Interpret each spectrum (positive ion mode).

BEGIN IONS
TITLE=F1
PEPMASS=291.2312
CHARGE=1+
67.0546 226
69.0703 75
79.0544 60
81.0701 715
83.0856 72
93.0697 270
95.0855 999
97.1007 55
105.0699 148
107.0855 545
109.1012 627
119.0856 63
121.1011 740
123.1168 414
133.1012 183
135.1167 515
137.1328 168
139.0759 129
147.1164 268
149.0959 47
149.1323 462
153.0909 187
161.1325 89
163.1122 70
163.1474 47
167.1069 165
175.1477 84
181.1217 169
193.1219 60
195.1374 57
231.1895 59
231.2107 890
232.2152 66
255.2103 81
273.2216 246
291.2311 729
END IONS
Ion formula C19H31O2+; adduct and structure open. Confidence 0.99. Elutes at 292 s.
Fragment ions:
291.2311 precursor
273.2216 C19H29O+ (loss of H2O)
255.2103 C19H27+ (loss of 2 H2O)
231.2107 C17H27+ (loss of C2H4O2)
195.1374 C12H19O2+ (loss of C7H12)
193.1219 C12H17O2+ (loss of C7H14)
181.1217 C11H17O2+
175.1477 C13H19+
167.1069 C10H15O2+
163.1474 C12H19+
163.1122 C11H15O+
161.1325 C12H17+
153.0909 C9H13O2+
149.1323 C11H17+
149.0959 C10H13O+
147.1164 C11H15+
139.0759 C8H11O2+
137.1328 C10H17+
135.1167 C10H15+
133.1012 C10H13+
123.1168 C9H15+
121.1011 C9H13+
119.0856 C9H11+
109.1012 C8H13+
107.0855 C8H11+
105.0699 C8H9+
97.1007 C7H13+
95.0855 C7H11+
93.0697 C7H9+
83.0856 C6H11+
81.0701 C6H9+
79.0544 C6H7+
69.0703 C5H9+
67.0546 C5H7+
Candidates, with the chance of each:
CC12CCC3C(CCC4CCCCC43C)C1CC(=O)OC2 as [M+H]+ (0.24)
CC1(O)CCC2C(CCC3CCCCC32C)C1CCC(=O)O as [M+H-H2O]+ (0.03)
other (0.73)

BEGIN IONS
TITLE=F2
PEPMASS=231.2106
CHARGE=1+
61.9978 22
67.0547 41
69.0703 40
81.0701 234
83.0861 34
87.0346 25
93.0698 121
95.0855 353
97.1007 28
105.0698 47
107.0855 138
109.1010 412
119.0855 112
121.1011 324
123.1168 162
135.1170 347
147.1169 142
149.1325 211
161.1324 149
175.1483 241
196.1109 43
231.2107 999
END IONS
Ion formula C17H27+; adduct and structure open. Confidence 1.00. Co-elutes with F1, which gives this ion as a fragment: possibly formed in the source. Elutes at 294 s.
Fragment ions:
231.2107 precursor
175.1483 C13H19+ (loss of C4H8)
161.1324 C12H17+ (loss of C5H10)
149.1325 C11H17+ (loss of C6H10)
147.1169 C11H15+ (loss of C6H12)
135.1170 C10H15+ (loss of C7H12)
123.1168 C9H15+
121.1011 C9H13+
119.0855 C9H11+
109.1010 C8H13+
107.0855 C8H11+
105.0698 C8H9+
97.1007 C7H13+
95.0855 C7H11+
93.0698 C7H9+
83.0861 C6H11+
81.0701 C6H9+
69.0703 C5H9+
67.0547 C5H7+

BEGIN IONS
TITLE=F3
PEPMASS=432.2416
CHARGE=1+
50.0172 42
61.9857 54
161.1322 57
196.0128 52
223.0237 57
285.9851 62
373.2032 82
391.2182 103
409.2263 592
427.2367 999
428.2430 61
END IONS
Not annotated. Elutes at 294 s.

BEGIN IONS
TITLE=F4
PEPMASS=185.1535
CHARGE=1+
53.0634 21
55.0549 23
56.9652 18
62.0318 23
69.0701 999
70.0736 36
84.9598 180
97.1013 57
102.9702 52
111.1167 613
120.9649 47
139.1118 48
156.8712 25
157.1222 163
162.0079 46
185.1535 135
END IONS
Ion formula C11H21O2+; adduct and structure open. Confidence 1.00. Elutes at 300 s.
Fragment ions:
185.1535 precursor
157.1222 C9H17O2+ (loss of C2H4)
139.1118 C9H15O+ (loss of C2H6O)
111.1167 C8H15+ (loss of C3H6O2)
97.1013 C7H13+ (loss of C4H8O2)
69.0701 C5H9+

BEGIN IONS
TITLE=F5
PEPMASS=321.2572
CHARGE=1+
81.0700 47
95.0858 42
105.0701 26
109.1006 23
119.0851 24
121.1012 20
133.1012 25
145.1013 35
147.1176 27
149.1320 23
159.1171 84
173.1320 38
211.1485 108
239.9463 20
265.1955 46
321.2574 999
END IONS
Tentative composition C24H33+. Confidence 0.87. Elutes at 305 s.
Fragment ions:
321.2574 precursor
265.1955 C20H25+ (loss of C4H8)
211.1485 C16H19+
173.1320 C13H17+
159.1171 C12H15+
149.1320 C11H17+
147.1176 C11H15+
145.1013 C11H13+
133.1012 C10H13+
121.1012 C9H13+
119.0851 C9H11+
109.1006 C8H13+
105.0701 C8H9+
95.0858 C7H11+
81.0700 C6H9+

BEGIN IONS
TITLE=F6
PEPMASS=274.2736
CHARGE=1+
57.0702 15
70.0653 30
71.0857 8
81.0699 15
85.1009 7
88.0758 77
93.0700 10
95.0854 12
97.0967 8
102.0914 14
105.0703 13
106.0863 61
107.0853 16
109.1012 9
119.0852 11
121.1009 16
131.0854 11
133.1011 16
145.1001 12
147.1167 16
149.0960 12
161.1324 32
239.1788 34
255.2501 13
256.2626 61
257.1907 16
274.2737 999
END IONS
Ion formula C16H36NO2+; adduct and structure open. Confidence 1.00. Elutes at 312 s.
Fragment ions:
274.2737 precursor
256.2626 C16H34NO+ (loss of H2O)
121.1009 C9H13+
109.1012 C8H13+
107.0853 C8H11+
95.0854 C7H11+
93.0700 C7H9+
85.1009 C6H13+
81.0699 C6H9+
71.0857 C5H11+
57.0702 C4H9+

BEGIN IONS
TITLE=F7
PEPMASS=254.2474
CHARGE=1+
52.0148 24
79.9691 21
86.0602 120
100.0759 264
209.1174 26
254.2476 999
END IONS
Ion formula C16H32NO+; adduct and structure open. Confidence 0.99. Elutes at 312 s.
Fragment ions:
254.2476 precursor
100.0759 C5H10NO+
86.0602 C4H8NO+

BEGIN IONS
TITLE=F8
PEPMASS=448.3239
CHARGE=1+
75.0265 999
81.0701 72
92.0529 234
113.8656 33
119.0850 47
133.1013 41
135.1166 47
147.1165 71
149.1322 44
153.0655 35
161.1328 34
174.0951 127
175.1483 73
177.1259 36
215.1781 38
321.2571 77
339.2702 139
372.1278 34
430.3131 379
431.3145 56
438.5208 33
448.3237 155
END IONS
Tentative composition C27H46NO2S+. Confidence 0.84. Elutes at 317 s.
Fragment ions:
448.3237 precursor
430.3131 C27H44NOS+ (loss of H2O)
339.2702 C21H39OS+
321.2571 C24H33+
175.1483 C13H19+
174.0951 C8H16NOS+
149.1322 C11H17+
147.1165 C11H15+
135.1166 C10H15+
133.1013 C10H13+
119.0850 C9H11+
92.0529 C3H10NS+
81.0701 C6H9+
75.0265 C3H7S+

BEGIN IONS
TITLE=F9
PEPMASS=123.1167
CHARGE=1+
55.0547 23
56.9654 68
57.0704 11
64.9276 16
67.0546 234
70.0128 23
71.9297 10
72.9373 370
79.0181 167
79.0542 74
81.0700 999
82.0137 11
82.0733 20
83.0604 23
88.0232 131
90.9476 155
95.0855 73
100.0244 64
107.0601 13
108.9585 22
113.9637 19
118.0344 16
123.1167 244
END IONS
Ion formula C9H15+; adduct and structure open. Confidence 0.98. Elutes at 319 s.
Fragment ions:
123.1167 precursor
95.0855 C7H11+ (loss of C2H4)
81.0700 C6H9+ (loss of C3H6)
79.0542 C6H7+ (loss of C3H8)
67.0546 C5H7+ (loss of C4H8)

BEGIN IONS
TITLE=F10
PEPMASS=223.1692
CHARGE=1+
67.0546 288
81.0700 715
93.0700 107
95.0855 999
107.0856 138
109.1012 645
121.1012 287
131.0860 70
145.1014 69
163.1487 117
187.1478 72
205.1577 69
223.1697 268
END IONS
Ion formula C14H23O2+; adduct and structure open. Confidence 1.00. Elutes at 319 s.
Fragment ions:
223.1697 precursor
205.1577 C14H21O+ (loss of H2O)
187.1478 C14H19+ (loss of 2 H2O)
163.1487 C12H19+ (loss of C2H4O2)
145.1014 C11H13+ (loss of C3H10O2)
121.1012 C9H13+
109.1012 C8H13+
107.0856 C8H11+
95.0855 C7H11+
93.0700 C7H9+
81.0700 C6H9+
67.0546 C5H7+

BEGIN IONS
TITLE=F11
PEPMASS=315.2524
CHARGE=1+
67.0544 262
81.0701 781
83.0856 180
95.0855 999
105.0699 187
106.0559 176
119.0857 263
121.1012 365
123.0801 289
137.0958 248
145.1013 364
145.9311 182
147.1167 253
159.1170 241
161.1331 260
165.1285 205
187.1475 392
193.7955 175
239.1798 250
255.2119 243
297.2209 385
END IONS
Ion formula C18H35O4+; adduct and structure open. Confidence 0.98. Elutes at 320 s.
Fragment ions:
161.1331 C12H17+
159.1170 C12H15+
147.1167 C11H15+
145.1013 C11H13+
137.0958 C9H13O+
123.0801 C8H11O+
121.1012 C9H13+
119.0857 C9H11+
105.0699 C8H9+
95.0855 C7H11+
83.0856 C6H11+
81.0701 C6H9+
67.0544 C5H7+

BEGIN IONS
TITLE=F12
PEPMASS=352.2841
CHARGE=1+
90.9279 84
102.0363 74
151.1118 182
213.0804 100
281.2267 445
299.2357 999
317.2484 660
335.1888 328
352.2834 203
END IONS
Ion formula C21H38NO3+; adduct and structure open. Confidence 1.00. Elutes at 320 s.
Fragment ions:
352.2834 precursor
317.2484 C21H33O2+ (loss of H2O + NH3)
299.2357 C21H31O+ (loss of 2 H2O + NH3)
281.2267 C21H29+ (loss of H9NO3)
151.1118 C10H15O+
Candidates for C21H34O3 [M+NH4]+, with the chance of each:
CC(=O)C1CCC2C3CC(O)C4CC(O)CCC4(C)C3CCC12C (0.30)
5alpha-pregnan-3alpha,11beta-diol-20-one, CC(=O)C1CCC2C3CCC4CC(O)CCC4(C)C3C(O)CC12C (0.23)
3alpha,12alpha-Dihydroxy-5beta-pregnan-20-one, CC(=O)C1CCC2C3CCC4CC(O)CCC4(C)C3CC(O)C12C (0.05)
3beta,14beta-dihydroxy-5beta-pregnane-20-one, CC(=O)C1CCC2(O)C3CCC4CC(O)CCC4(C)C3CCC12C (0.03)
CC(=O)C1CCC2C3C(O)CC4CC(O)CCC4(C)C3CCC12C (0.03)
other (0.36)

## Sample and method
Species: Rattus norvegicus
Acquired on: Q Exactive
Preparation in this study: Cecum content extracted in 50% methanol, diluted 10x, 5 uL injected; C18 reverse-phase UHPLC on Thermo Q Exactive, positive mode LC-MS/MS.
Sample: setting: site NY; extract: 50% MeOH; material: cecum; method: C18 reverse phase, positive mode, Q Exactive
Project: CMI - SEED - Cecum Metabolomics
Repository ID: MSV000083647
